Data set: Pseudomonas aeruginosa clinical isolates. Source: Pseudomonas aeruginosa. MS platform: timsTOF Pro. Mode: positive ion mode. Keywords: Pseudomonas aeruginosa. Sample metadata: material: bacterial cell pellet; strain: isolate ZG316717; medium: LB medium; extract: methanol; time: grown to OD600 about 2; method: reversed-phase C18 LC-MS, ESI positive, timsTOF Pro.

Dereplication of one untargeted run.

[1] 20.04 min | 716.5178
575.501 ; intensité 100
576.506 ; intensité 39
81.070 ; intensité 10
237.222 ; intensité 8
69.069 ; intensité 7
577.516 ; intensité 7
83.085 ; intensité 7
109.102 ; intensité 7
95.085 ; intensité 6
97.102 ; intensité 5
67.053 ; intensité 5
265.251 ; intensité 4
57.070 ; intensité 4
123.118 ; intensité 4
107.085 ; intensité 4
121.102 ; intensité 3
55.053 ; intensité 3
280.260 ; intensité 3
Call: [M+H]+ of PE 34:2, C39H74NO8P (rule-based lipid annotation).
Peaks:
57.070 C4H9+
69.069 C5H9+
81.070 C6H9+
95.085 C7H11+
97.102 C7H13+
109.102 C8H13+
237.222 C16H29O+
265.251 C18H33O+
575.501 C37H67O4+

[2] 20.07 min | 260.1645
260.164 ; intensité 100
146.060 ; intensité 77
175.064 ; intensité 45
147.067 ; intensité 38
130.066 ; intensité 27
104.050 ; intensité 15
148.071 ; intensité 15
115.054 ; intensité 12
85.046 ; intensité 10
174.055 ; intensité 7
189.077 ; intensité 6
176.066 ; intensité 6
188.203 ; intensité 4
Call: [M+H]+ of C16H21NO2. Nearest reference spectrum 2-heptyl-3-hydroxy-4(1H)-Quinolone, C(CC)CCCCc1[nH]c2ccccc2c(=O)c1O; the fit is partial, so an isomer is as likely. Compound class: Organoheterocyclic compounds > Quinolines and derivatives.
Peaks:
104.050 C7H6N+
130.066 C9H8N+
146.060 C9H8NO+
147.067 C9H9NO+•
174.055 C10H8NO2+
175.064 C10H9NO2+•
260.164 C16H22NO2+ precursor

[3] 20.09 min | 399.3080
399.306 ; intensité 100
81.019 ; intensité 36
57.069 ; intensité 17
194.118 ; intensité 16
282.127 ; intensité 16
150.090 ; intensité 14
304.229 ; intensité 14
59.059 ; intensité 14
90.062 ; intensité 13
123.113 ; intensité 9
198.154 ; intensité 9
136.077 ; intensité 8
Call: Unknown.

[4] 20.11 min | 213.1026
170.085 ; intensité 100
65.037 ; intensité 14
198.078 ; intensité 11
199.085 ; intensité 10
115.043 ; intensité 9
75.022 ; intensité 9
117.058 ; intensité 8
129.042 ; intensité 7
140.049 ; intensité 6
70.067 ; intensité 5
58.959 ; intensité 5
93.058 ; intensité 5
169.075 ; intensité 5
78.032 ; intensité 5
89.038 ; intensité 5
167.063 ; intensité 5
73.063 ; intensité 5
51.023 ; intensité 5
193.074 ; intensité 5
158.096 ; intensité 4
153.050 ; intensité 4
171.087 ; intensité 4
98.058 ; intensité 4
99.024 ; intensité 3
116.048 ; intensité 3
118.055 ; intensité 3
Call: Likely formula C13H12N2O ([M+H]+, ion C13H13N2O+).
Structure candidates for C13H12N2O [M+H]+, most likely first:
Harmine, COc1ccc2c(c1)[nH]c1c(C)nccc12: 0.26
6-Methoxyharman, COc1ccc2[nH]c3c(C)nccc3c2c1: 0.09
7-methoxy-1-methyl-2H-pyrido[3,4-b]indole, COc1ccc2c3cc[nH]c(C)c-3nc2c1: 0.06
not listed: 0.59
Peaks:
51.023 C4H3+
89.038 C7H5+
140.049 C10H6N+
158.096 C11H12N+
170.085 C11H10N2+•
198.078 C12H10N2O+•

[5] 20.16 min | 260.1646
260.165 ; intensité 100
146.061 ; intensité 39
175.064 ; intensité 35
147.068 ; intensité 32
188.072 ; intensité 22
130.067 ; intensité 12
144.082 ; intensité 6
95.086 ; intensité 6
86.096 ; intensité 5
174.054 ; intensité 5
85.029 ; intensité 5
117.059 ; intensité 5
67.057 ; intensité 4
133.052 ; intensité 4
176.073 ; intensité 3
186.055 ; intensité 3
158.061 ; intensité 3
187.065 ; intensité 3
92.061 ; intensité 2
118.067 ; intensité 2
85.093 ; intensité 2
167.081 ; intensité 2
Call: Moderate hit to 2-heptyl-3-hydroxy-4(1H)-Quinolone, CCCCCCCc1[nH]c2ccccc2c(=O)c1O; C16H21NO2 as [M+H]+. The formula is firmer than the structure. (Quinolines and derivatives).
Peaks:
133.052 C8H7NO+•
146.061 C9H8NO+
147.068 C9H9NO+•
175.064 C10H9NO2+•
188.072 C11H10NO2+
260.165 C16H22NO2+ precursor

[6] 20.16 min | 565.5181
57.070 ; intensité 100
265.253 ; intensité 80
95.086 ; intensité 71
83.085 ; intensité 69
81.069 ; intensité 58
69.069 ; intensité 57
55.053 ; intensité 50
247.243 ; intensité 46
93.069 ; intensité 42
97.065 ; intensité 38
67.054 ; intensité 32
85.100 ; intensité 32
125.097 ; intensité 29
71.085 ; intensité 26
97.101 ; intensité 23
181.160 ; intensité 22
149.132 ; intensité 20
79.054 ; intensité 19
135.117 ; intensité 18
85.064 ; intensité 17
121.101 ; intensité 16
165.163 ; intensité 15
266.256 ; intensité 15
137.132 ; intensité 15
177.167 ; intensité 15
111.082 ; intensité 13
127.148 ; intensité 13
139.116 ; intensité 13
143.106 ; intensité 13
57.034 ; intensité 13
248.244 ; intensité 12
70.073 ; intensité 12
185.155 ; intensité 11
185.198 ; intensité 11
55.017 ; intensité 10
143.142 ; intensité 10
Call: Ion formula C36H69O4+; adduct and structure open.
Peaks:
55.017 C3H3O+
57.034 C3H5O+
57.070 C4H9+
67.054 C5H7+
69.069 C5H9+
71.085 C5H11+
79.054 C6H7+
81.069 C6H9+
83.085 C6H11+
85.064 C5H9O+
93.069 C7H9+
95.086 C7H11+
97.065 C6H9O+
97.101 C7H13+
121.101 C9H13+
125.097 C8H13O+
127.148 C9H19+
135.117 C10H15+
137.132 C10H17+
143.106 C8H15O2+
149.132 C11H17+
165.163 C12H21+
185.155 C11H21O2+
247.243 C18H31+
265.253 C18H33O+

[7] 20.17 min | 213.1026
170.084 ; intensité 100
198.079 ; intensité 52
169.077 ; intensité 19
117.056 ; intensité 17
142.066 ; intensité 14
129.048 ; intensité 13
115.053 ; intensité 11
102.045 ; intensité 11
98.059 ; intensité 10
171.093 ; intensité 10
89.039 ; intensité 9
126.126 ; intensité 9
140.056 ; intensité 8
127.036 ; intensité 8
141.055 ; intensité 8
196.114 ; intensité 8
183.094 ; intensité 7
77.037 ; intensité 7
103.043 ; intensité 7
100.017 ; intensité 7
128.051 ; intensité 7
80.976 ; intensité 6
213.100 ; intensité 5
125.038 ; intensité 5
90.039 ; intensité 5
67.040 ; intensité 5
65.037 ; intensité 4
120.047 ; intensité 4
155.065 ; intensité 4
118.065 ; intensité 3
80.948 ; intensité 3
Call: Likely formula C13H12N2O ([M+H]+, ion C13H13N2O+).
Structure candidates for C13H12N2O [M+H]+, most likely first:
6-Methoxyharman, COc1ccc2[nH]c3c(C)nccc3c2c1: 0.39
Harmine, COc1ccc2c(c1)[nH]c1c(C)nccc12: 0.23
not listed: 0.38
Peaks:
89.039 C7H5+
115.053 C9H7+
142.066 C10H8N+
169.077 C11H9N2+
170.084 C11H10N2+•
171.093 C11H11N2+
198.079 C12H10N2O+•
213.100 C13H13N2O+ precursor

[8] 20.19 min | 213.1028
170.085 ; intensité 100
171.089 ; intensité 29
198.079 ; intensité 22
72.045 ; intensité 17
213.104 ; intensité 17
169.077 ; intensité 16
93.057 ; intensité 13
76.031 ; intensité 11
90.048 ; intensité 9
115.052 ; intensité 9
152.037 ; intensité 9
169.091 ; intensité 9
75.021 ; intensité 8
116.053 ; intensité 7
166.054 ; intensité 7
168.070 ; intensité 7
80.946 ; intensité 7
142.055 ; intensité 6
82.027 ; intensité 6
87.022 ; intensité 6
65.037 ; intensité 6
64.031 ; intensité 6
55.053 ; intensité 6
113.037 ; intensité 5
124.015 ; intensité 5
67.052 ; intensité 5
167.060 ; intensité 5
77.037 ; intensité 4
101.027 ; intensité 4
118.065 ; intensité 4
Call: Likely formula C13H12N2O ([M+H]+, ion C13H13N2O+).
Structure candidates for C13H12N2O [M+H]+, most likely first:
Harmine, COc1ccc2c(c1)[nH]c1c(C)nccc12: 0.26
6-Methoxyharman, COc1ccc2[nH]c3c(C)nccc3c2c1: 0.11
7-methoxy-1-methyl-2H-pyrido[3,4-b]indole, COc1ccc2c3cc[nH]c(C)c-3nc2c1: 0.08
not listed: 0.55
Peaks:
72.045 C3H6NO+
76.031 C6H4+•
93.057 C6H7N+•
167.060 C11H7N2+
169.077 C11H9N2+
170.085 C11H10N2+•
198.079 C12H10N2O+•
213.104 C13H13N2O+ precursor

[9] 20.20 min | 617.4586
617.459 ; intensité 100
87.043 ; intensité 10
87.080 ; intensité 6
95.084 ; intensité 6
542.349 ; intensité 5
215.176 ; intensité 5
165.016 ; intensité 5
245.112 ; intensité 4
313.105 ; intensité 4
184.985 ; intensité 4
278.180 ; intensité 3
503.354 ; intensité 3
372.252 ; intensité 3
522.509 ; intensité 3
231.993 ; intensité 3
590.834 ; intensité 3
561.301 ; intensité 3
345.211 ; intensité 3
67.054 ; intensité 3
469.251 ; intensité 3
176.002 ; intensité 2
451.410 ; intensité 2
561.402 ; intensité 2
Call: Unassigned.

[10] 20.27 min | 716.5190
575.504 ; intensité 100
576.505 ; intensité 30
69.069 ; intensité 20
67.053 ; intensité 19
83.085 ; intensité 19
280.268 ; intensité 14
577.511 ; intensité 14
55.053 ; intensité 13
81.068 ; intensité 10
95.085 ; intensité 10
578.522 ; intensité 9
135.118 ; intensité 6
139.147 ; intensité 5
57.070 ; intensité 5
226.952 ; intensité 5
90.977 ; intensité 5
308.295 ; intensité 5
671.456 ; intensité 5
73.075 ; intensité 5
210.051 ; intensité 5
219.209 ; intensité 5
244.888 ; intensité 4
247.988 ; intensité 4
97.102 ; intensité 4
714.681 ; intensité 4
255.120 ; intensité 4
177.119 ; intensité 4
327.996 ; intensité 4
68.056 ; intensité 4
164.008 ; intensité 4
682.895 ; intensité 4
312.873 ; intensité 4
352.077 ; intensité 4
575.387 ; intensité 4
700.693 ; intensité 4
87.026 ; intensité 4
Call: [M+H]+ of PE 34:2, C39H74NO8P (rule-based lipid annotation).
Peaks:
57.070 C4H9+
67.053 C5H7+
69.069 C5H9+
83.085 C6H11+
95.085 C7H11+
97.102 C7H13+
135.118 C10H15+
308.295 C20H38NO+
575.504 C37H67O4+

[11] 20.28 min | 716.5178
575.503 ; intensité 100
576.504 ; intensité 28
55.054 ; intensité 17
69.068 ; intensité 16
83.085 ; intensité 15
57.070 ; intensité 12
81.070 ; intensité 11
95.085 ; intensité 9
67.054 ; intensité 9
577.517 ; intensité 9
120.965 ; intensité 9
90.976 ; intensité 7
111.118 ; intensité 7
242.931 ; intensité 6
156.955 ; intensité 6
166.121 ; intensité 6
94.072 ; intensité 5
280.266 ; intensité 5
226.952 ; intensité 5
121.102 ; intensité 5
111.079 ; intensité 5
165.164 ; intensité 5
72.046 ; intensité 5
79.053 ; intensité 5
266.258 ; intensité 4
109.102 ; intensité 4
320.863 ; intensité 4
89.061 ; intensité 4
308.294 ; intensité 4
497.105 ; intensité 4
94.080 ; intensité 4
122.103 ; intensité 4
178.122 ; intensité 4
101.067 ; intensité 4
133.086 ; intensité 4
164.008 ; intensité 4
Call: [M+H]+ of PE 34:2, C39H74NO8P (rule-based lipid annotation).
Peaks:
55.054 C4H7+
57.070 C4H9+
67.054 C5H7+
81.070 C6H9+
83.085 C6H11+
95.085 C7H11+
109.102 C8H13+
121.102 C9H13+
165.164 C12H21+
308.294 C20H38NO+
575.503 C37H67O4+
577.517 C37H69O4+

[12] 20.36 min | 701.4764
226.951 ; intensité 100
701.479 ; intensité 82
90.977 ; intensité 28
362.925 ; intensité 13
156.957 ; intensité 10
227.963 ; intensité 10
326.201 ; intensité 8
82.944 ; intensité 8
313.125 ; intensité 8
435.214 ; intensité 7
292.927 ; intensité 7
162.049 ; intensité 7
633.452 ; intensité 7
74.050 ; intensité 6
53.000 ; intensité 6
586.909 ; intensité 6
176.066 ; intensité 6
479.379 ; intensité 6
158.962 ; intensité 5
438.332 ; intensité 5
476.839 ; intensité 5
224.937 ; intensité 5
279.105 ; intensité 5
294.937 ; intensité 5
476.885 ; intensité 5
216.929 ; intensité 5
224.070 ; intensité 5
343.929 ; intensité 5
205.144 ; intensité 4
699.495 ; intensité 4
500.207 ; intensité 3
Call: Not annotated.

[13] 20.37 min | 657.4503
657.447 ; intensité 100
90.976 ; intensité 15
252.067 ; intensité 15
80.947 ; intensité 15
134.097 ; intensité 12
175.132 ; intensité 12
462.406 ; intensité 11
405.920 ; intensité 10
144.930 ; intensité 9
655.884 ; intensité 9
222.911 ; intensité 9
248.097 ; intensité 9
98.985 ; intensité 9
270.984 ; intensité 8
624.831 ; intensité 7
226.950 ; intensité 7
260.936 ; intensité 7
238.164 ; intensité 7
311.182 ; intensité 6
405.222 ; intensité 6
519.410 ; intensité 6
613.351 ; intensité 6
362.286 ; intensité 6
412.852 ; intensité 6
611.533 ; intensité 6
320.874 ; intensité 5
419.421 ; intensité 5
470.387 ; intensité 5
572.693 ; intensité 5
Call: Not annotated.

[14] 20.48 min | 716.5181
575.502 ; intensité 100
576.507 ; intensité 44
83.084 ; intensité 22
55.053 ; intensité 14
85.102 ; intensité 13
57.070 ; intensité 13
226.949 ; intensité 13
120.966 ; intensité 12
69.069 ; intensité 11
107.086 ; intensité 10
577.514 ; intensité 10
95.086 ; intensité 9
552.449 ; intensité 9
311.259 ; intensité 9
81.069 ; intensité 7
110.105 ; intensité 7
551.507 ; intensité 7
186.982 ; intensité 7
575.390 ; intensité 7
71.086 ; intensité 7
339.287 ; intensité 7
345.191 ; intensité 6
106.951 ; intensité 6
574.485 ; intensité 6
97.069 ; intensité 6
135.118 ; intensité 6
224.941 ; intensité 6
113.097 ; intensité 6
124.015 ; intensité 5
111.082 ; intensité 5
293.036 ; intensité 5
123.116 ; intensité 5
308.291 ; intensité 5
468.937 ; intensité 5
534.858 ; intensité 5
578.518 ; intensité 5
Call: phosphatidylethanolamine; PE 34:2; C39H74NO8P; [M+H]+.
Peaks:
55.053 C4H7+
57.070 C4H9+
71.086 C5H11+
81.069 C6H9+
95.086 C7H11+
107.086 C8H11+
113.097 C7H13O+
123.116 C9H15+
124.015 C2H7NO3P+
135.118 C10H15+
311.259 C19H35O3+
574.485 C36H64NO4+
575.502 C37H67O4+

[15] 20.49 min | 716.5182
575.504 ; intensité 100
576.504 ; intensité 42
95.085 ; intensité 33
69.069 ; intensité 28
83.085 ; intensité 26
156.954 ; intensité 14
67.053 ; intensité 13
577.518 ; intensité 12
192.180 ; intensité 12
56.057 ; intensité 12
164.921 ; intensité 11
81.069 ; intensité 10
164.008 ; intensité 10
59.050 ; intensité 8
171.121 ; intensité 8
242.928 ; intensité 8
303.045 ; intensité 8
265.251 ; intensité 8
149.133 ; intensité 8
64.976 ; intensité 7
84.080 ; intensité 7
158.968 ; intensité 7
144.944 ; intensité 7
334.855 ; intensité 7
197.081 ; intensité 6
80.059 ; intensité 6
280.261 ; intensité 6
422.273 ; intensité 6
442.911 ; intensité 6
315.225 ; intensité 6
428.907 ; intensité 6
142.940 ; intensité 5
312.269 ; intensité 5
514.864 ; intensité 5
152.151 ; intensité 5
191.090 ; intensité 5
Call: Lipid: PE 34:2 (C39H74NO8P, [M+H]+). Sum composition; the individual chains are not resolved.
Peaks:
59.050 C3H7O+
81.069 C6H9+
83.085 C6H11+
95.085 C7H11+
149.133 C11H17+
197.081 C10H13O4+
312.269 C22H34N+
575.504 C37H67O4+
577.518 C37H69O4+

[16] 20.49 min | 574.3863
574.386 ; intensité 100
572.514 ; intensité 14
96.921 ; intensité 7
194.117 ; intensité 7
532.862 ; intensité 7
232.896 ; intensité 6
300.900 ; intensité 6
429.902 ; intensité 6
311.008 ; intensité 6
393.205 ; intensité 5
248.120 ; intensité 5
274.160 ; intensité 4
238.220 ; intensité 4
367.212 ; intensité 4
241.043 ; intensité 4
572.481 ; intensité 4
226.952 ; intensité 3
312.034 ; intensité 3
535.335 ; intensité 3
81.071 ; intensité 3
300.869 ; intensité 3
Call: Unassigned.

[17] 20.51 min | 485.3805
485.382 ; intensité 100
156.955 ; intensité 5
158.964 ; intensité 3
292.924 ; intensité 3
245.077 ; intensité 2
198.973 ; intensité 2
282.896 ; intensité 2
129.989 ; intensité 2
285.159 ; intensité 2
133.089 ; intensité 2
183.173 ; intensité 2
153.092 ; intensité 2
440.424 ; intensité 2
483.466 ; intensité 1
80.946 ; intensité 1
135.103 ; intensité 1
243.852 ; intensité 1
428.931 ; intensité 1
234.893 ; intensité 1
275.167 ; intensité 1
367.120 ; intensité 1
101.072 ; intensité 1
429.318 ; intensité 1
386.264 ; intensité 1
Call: Unassigned.

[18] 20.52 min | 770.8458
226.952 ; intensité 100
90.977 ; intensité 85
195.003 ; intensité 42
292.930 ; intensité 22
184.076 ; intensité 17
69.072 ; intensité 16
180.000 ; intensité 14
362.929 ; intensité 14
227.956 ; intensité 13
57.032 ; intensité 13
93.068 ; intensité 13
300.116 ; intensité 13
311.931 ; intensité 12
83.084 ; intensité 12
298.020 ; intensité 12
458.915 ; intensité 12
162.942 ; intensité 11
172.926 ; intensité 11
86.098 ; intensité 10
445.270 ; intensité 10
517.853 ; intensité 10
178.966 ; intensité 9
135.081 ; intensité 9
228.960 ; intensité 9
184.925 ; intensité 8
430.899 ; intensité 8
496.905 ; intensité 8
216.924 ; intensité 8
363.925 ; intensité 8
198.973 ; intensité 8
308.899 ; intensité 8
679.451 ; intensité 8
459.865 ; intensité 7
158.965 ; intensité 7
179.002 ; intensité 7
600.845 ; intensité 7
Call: Unknown.
